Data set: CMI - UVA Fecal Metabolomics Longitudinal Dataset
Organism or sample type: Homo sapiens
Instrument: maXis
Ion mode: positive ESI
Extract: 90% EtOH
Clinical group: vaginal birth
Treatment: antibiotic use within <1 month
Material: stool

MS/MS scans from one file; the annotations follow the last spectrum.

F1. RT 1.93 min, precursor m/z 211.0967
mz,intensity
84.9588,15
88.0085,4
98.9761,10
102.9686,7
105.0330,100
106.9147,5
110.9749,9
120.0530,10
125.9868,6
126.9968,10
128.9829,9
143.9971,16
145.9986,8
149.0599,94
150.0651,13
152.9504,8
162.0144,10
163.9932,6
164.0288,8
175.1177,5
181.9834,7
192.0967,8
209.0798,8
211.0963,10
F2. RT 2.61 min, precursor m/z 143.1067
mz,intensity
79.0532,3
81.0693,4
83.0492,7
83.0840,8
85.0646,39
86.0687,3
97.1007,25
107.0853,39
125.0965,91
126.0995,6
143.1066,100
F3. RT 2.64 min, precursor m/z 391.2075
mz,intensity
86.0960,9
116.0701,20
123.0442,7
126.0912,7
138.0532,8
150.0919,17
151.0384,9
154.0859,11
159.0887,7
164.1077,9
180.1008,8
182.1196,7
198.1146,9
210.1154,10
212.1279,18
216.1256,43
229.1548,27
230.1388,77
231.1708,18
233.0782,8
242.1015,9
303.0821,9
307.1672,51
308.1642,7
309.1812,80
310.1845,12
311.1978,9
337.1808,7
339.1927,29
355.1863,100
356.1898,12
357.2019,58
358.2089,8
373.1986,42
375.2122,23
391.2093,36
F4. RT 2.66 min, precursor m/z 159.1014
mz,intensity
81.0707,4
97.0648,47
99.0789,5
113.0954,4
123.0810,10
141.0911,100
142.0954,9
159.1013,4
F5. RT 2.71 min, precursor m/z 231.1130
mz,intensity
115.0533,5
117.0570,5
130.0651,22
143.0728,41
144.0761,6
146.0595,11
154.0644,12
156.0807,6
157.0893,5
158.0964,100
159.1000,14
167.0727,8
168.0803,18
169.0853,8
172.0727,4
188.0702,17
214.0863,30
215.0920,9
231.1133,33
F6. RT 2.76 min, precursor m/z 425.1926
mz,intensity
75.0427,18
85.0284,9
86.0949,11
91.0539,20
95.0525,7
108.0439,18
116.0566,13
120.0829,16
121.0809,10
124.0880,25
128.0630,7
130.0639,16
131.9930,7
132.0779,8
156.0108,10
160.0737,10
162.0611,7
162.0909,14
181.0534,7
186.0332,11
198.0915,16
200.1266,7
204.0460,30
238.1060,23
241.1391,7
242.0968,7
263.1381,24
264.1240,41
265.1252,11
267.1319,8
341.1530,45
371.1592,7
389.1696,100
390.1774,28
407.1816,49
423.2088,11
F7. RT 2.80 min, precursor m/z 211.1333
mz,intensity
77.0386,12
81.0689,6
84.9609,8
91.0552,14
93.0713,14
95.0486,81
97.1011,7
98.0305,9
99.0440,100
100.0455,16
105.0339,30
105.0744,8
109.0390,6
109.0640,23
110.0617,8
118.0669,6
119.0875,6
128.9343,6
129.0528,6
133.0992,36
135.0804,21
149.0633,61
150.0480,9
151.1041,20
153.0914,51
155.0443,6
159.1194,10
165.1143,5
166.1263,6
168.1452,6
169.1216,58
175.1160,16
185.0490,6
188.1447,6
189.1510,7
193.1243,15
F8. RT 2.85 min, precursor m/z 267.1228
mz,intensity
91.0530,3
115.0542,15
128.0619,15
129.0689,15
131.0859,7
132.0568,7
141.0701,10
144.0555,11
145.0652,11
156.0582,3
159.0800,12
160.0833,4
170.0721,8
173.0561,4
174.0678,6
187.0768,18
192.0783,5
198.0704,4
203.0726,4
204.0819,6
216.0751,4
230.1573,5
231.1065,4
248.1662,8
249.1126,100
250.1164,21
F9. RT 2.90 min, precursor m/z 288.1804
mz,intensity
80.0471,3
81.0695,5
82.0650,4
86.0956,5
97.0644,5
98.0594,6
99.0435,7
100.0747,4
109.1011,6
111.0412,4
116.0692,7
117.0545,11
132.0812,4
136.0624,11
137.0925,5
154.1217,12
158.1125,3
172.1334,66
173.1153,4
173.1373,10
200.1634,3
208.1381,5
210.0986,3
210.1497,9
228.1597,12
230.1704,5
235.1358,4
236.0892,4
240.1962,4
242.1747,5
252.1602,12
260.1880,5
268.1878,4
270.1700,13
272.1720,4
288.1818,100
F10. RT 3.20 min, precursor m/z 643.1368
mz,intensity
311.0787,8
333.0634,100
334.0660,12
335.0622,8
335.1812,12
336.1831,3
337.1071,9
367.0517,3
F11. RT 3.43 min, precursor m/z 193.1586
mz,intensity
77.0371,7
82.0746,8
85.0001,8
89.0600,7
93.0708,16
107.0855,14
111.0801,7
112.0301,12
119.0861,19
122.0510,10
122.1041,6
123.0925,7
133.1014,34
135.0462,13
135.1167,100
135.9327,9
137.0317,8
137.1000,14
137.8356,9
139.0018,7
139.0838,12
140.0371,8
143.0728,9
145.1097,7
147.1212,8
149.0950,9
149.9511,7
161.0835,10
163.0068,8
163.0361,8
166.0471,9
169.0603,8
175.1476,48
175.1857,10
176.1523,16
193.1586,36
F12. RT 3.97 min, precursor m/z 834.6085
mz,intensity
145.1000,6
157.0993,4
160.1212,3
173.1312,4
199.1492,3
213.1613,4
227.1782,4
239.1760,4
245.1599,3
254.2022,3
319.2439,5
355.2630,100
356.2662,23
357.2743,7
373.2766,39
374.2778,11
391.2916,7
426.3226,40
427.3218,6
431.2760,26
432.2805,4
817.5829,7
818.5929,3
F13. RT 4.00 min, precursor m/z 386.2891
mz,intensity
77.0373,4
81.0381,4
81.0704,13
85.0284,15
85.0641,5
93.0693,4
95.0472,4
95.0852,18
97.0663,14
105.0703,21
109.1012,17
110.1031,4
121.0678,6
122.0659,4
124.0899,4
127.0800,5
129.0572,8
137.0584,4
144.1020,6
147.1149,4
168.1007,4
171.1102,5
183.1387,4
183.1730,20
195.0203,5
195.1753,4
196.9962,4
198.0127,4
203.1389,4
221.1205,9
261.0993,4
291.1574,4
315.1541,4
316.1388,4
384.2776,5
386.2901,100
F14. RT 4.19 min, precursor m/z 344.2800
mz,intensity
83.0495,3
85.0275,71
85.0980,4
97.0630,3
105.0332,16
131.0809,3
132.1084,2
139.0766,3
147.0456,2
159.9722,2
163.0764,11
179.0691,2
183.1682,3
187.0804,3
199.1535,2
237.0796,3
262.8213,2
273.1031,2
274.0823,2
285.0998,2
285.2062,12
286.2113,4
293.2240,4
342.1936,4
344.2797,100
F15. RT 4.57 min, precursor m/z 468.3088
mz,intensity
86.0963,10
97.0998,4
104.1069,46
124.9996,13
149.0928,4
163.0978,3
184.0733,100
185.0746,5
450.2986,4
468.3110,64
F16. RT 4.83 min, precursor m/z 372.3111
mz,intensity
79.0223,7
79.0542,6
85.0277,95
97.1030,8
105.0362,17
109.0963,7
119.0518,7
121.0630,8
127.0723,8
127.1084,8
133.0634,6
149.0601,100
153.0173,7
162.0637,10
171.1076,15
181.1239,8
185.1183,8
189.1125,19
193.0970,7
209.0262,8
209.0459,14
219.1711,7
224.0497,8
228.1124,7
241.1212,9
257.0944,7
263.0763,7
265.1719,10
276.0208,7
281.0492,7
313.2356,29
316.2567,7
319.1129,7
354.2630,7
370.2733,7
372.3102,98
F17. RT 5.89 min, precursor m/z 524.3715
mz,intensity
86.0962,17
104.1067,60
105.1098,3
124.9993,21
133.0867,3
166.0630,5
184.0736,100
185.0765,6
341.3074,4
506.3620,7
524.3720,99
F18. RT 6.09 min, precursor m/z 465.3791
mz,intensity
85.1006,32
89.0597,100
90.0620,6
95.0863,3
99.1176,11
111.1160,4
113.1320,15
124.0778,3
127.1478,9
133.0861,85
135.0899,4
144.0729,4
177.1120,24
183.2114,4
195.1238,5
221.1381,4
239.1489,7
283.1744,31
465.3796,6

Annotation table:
F1 (211.0967): Likely formula C11H14O4 ([M+H]+, ion C11H15O4+).
Candidates for C11H14O4 [M+H]+, with the chance of each: 2-(2-Hydroxyethoxy)ethyl benzoate, O=C(OCCOCCO)c1ccccc1, p=39%; 2-(methoxymethoxy)ethyl benzoate, COCOCCOC(=O)c1ccccc1, p=5%; not listed, p=56%
Assigned peaks: 105.0330 C7H5O+; 149.0599 C9H9O2+ (C2H6O2 lost); 211.0963 C11H15O4+ (precursor)
F2 (143.1067): Composition C8H15O2+; not identified further.
Assigned peaks: 81.0693 C6H9+ (C2H6O2 lost); 83.0492 C5H7O+ (C3H8O lost); 85.0646 C5H9O+ (C3H6O lost); 97.1007 C7H13+ (CH2O2 lost); 107.0853 C8H11+ (2 H2O lost); 125.0965 C8H13O+ (H2O lost); 143.1066 C8H15O2+ (precursor)
F3 (391.2075): Likely formula C17H30N2O8 ([M+H]+, ion C17H31N2O8+). Likely class: Carboxylic acids and derivatives.
Assigned peaks: 86.0960 C5H12N+; 116.0701 C5H10NO2+; 123.0442 C7H7O2+; 126.0912 C7H12NO+; 150.0919 C9H12NO+; 151.0384 C8H7O3+; 154.0859 C8H12NO2+; 164.1077 C10H14NO+; 180.1008 C10H14NO2+; 212.1279 C11H18NO3+; 229.1548 C11H21N2O3+; 230.1388 C11H20NO4+; 231.1708 C11H23N2O3+; 242.1015 C11H16NO5+; 309.1812 C16H25N2O4+ (CH6O4 lost); 355.1863 C17H27N2O6+ (2 H2O lost); 391.2093 C17H31N2O8+ (precursor)
F4 (159.1014): Likely formula C8H14O3 ([M+H]+, ion C8H15O3+).
Candidates for C8H14O3 [M+H]+, with the chance of each: 7-keto-n-caprylic acid, CC(=O)CCCCCC(=O)O, p=10%; not listed, p=90%
Assigned peaks: 97.0648 C6H9O+ (C2H6O2 lost); 123.0810 C8H11O+ (2 H2O lost); 141.0911 C8H13O2+ (H2O lost); 159.1013 C8H15O3+ (precursor)
F5 (231.1130): Tetrahydroharman-3-carboxylic acid, C13H14N2O2, [M+H]+, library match (level 2). SMILES CC1NC(C(=O)O)Cc2c1[nH]c1ccccc21.
Assigned peaks: 115.0533 C9H7+; 130.0651 C9H8N+ indolylmethyl (quinolinium); 143.0728 C10H9N+•; 146.0595 C9H8NO+ (C4H7NO lost); 154.0644 C11H8N+ (C2H7NO2 lost); 156.0807 C11H10N+ (C2H5NO2 lost); 158.0964 C11H12N+ (C2H3NO2 lost); 168.0803 C12H10N+ (CH5NO2 lost); 188.0702 C11H10NO2+ (C2H5N lost); 214.0863 C13H12NO2+ (NH3 lost); 231.1133 C13H15N2O2+ (precursor)
F6 (425.1926): Likely formula C20H28N2O8 ([M+H]+, ion C20H29N2O8+).
Candidates for C20H28N2O8 [M+H]+, with the chance of each: O=C(CNC(Cc1ccccc1)C(=O)N1CCCC1C(=O)O)C(O)C(O)C(O)CO (in silico), p=11%; O=C(O)C1CCCN1C(=O)C(Cc1ccccc1)NCC1(O)OC(CO)C(O)C1O (in silico), p=4%; not listed, p=85%
Assigned peaks: 85.0284 C4H5O2+; 91.0539 C7H7+; 108.0439 C6H6NO+; 131.9930 C3H2NO5+; 162.0909 C10H12NO+; 198.0915 C13H12NO+; 241.1391 C8H21N2O6+; 263.1381 C14H19N2O3+; 371.1592 C20H23N2O5+ (3 H2O lost); 389.1696 C20H25N2O6+ (2 H2O lost); 390.1774 C20H26N2O6+•; 407.1816 C20H27N2O7+ (H2O lost)
F7 (211.1333): Likely formula C12H18O3 ([M+H]+, ion C12H19O3+).
Assigned peaks: 77.0386 C6H5+; 81.0689 C6H9+; 95.0486 C6H7O+; 97.1011 C7H13+; 99.0440 C5H7O2+; 105.0339 C7H5O+; 109.0640 C7H9O+; 135.0804 C9H11O+ (C3H8O2 lost); 153.0914 C9H13O2+ (C3H6O lost); 169.1216 C10H17O2+ (C2H2O lost)
F8 (267.1228): Likely formula C14H18O5 ([M+H]+, ion C14H19O5+).
Assigned peaks: 115.0542 C9H7+; 128.0619 C10H8+•; 129.0689 C10H9+; 131.0859 C10H11+; 141.0701 C11H9+; 145.0652 C10H9O+; 159.0800 C11H11O+; 249.1126 C14H17O4+ (H2O lost)
F9 (288.1804): Composition C14H26NO5+; not identified further.
Assigned peaks: 81.0695 C6H9+; 82.0650 C5H8N+; 86.0956 C5H12N+; 97.0644 C6H9O+; 98.0594 C5H8NO+; 99.0435 C5H7O2+; 100.0747 C5H10NO+; 109.1011 C8H13+; 117.0545 C5H9O3+; 132.0812 C9H10N+; 154.1217 C9H16NO+; 172.1334 C9H18NO2+; 200.1634 C11H22NO2+ (C3H4O3 lost); 228.1597 C12H22NO3+ (C2H4O2 lost); 242.1747 C13H24NO3+ (CH2O2 lost); 270.1700 C14H24NO4+ (H2O lost); 288.1818 C14H26NO5+ (precursor)
F10 (643.1368): Composition C24H28N8NaO8S2+; not identified further.
F11 (193.1586): Composition C13H21O+; not identified further.
Candidates for C13H20O [M+H]+, with the chance of each: Ionone, CC(=O)C=CC1C(C)=CCCC1(C)C, p=25%; beta-ionone, CC(=O)C=CC1=C(C)CCCC1(C)C, p=13%; Cycloionone, CC1=CC=C2C(C)(C)CCCC2(C)O1, p=7%; CC(=O)CCC1=C(C)C=CCC1(C)C, p=3%; not listed, p=52%
Assigned peaks: 107.0855 C8H11+ (C5H10O lost); 111.0801 C7H11O+ (C6H10 lost); 119.0861 C9H11+ (C4H10O lost); 133.1014 C10H13+ (C3H8O lost); 135.1167 C10H15+ (C3H6O lost); 149.0950 C10H13O+ (C3H8 lost); 175.1476 C13H19+ (H2O lost); 193.1586 C13H21O+ (precursor)
F12 (834.6085): Composition C48H84NO10+; not identified further. Likely class: Steroids and steroid derivatives.
Assigned peaks: 145.1000 C11H13+; 227.1782 C17H23+; 355.2630 C24H35O2+; 373.2766 C27H35N+•; 817.5829 C48H81O10+ (NH3 lost)
F13 (386.2891): CAR 14:1;O, C21H39NO5, [M+H]+; acylcarnitine by its class-specific fragments.
Assigned peaks: 81.0704 C6H9+; 85.0284 C4H5O2+; 85.0641 C5H9O+; 93.0693 C7H9+; 95.0852 C7H11+; 105.0703 C8H9+; 109.1012 C8H13+; 129.0572 C9H7N+•; 144.1020 C7H14NO2+; 168.1007 C9H14NO2+; 386.2901 C21H40NO5+ (precursor)
F14 (344.2800): Composition C19H38NO4+; not identified further.
Assigned peaks: 83.0495 C5H7O+; 85.0275 C4H5O2+; 105.0332 C7H5O+; 285.2062 C16H29O4+ (C3H9N lost); 344.2797 C19H38NO4+ (precursor)
F15 (468.3088): Level 3: LPC 14:0 | C22H46NO7P | [M+H]+. Branching and the place of the chain on the backbone are not determined.
Assigned peaks: 86.0963 C5H12N+; 104.1069 C5H14NO+; 124.9996 C2H6O4P+; 184.0733 C5H15NO4P+; 468.3110 C22H47NO7P+ (precursor)
F16 (372.3111): Composition C21H42NO4+; not identified further.
Assigned peaks: 79.0542 C6H7+; 85.0277 C4H5O2+; 149.0601 C9H9O2+; 189.1125 C9H17O4+; 372.3102 C21H42NO4+ (precursor)
F17 (524.3715): LPC 18:0, C26H54NO7P, [M+H]+; lysophosphatidylcholine by its class-specific fragments.
Assigned peaks: 86.0962 C5H12N+; 104.1067 C5H14NO+; 124.9993 C2H6O4P+; 166.0630 C5H13NO3P+; 184.0736 C5H15NO4P+; 524.3720 C26H55NO7P+ (precursor)
F18 (465.3791): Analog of Laureth-5 (CCCCCCCCCCCCOCCOCCOCCOCCOCCO); mass difference +58.0419, +C3H6O. (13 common, 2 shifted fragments) So [M+H]+ of C25H52O7. The scaffold is a hypothesis.
Assigned peaks: 85.1006 C6H13+; 99.1176 C7H15+; 111.1160 C8H15+; 113.1320 C8H17+; 127.1478 C9H19+; 239.1489 C10H23O6+; 465.3796 C25H53O7+ (precursor)
